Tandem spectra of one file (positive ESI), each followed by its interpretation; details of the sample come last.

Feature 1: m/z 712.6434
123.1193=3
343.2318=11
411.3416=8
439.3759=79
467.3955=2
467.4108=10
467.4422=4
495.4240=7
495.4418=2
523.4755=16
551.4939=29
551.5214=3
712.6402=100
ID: Level 4: C43H86NO6+. Observed at 570 s.
Fragment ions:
- m/z 467.4108 C29H55O4+
- m/z 712.6402 C43H86NO6+ precursor

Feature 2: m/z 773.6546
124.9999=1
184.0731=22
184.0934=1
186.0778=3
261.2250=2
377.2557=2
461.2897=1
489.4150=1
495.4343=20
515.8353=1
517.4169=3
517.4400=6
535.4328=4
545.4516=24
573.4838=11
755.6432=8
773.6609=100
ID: [M+H]+ of SM 39:1;O2, C44H89N2O6P (rule-based lipid annotation). Observed at 580 s.
Fragment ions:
- m/z 124.9999 C2H6O4P+
- m/z 184.0731 C5H15NO4P+
- m/z 377.2557 C18H38N2O4P+
- m/z 517.4400 C30H62O4P+
- m/z 755.6432 C44H88N2O5P+
- m/z 773.6609 C44H90N2O6P+ precursor

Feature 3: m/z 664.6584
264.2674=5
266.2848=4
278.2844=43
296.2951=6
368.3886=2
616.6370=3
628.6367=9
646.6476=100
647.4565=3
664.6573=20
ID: The ion is C43H86NO3+. Confidence 1.00. Observed at 542 s.
Fragment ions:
- m/z 266.2848 C18H36N+
- m/z 278.2844 C19H36N+
- m/z 296.2951 C19H38NO+
- m/z 628.6367 C43H82NO+
- m/z 646.6476 C43H84NO2+
- m/z 664.6573 C43H86NO3+ precursor

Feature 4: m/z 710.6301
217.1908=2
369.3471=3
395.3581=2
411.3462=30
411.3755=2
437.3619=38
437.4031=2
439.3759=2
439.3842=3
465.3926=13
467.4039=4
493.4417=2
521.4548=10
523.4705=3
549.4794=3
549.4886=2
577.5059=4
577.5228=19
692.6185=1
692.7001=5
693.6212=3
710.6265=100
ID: The ion is C43H84NO6+. Class: Glycerolipids. Confidence 1.00. Observed at 552 s.
Fragment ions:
- m/z 411.3462 C25H47O4+
- m/z 437.3619 C27H49O4+
- m/z 465.3926 C29H53O4+
- m/z 521.4548 C33H61O4+
- m/z 523.4705 C33H63O4+
- m/z 549.4886 C35H65O4+
- m/z 577.5059 C36H67NO4+•
- m/z 577.5228 C40H67NO+•
- m/z 710.6265 C43H84NO6+ precursor

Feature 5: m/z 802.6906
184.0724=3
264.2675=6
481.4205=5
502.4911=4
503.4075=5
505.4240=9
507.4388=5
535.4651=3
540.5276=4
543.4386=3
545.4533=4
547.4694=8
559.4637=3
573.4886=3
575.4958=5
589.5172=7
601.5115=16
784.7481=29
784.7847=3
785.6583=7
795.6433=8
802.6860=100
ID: Formula only (level 4): ion C50H92NO6+; adduct uncertain. Observed at 578 s.
Fragment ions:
- m/z 264.2675 C18H34N+
- m/z 503.4075 C32H55O4+
- m/z 505.4240 C32H57O4+
- m/z 507.4388 C32H59O4+
- m/z 540.5276 C38H68O+•
- m/z 543.4386 C35H59O4+
- m/z 573.4886 C37H65O4+
- m/z 589.5172 C38H69O4+
- m/z 802.6860 C50H92NO6+ precursor

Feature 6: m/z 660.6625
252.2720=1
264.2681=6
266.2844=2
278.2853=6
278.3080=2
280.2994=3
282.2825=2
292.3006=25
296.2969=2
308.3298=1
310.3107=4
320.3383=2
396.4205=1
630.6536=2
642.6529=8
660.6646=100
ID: The ion is C44H86NO2+. Confidence 0.97. Observed at 554 s.
Fragment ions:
- m/z 264.2681 C18H34N+
- m/z 266.2844 C18H36N+
- m/z 278.2853 C19H36N+
- m/z 280.2994 C19H38N+
- m/z 292.3006 C20H38N+
- m/z 310.3107 C20H40NO+
- m/z 396.4205 C26H54NO+
- m/z 630.6536 C43H84NO+
- m/z 642.6529 C44H84NO+
- m/z 660.6646 C44H86NO2+ precursor

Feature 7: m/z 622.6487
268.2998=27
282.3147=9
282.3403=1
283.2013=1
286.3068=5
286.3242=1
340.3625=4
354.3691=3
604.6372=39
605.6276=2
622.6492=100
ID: Likely formula C41H83NO2 ([M+H]+, ion C41H84NO2+). Confidence 0.98. Observed at 544 s.
Possible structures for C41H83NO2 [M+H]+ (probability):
- 0.11 CCCCCCCCCCCCCCCCCCCCCCC(=O)NC(C)C(O)CCCCCCCCCCCCCCC (in silico)
- 0.89 something else
Fragment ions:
- m/z 268.2998 C18H38N+
- m/z 282.3147 C19H40N+
- m/z 604.6372 C41H82NO+
- m/z 622.6492 C41H84NO2+ precursor

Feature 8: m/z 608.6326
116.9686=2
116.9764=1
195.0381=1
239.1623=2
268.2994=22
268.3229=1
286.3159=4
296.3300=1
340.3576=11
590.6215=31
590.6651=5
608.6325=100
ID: Likely formula C40H81NO2 ([M+H]+, ion C40H82NO2+). Confidence 0.99. Observed at 537 s.
Possible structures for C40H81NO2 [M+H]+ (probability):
- 0.30 N-[(2S,3R)-3-hydroxyoctadecan-2-yl]docosanamide, CCCCCCCCCCCCCCCCCCCCCC(=O)NC(C)C(O)CCCCCCCCCCCCCCC
- 0.05 CCCCCCCCCCCCCCCCCCCCCC(=O)NC(CO)CCCCCCCCCCCCCCCC (in silico)
- 0.65 something else
Fragment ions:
- m/z 268.2994 C18H38N+
- m/z 340.3576 C22H46NO+
- m/z 590.6215 C40H80NO+
- m/z 608.6325 C40H82NO2+ precursor

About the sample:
Organism listed for the study: Homo sapiens/Rattus norvegicus
Sample metadata: method: QTOF positive mode
Study: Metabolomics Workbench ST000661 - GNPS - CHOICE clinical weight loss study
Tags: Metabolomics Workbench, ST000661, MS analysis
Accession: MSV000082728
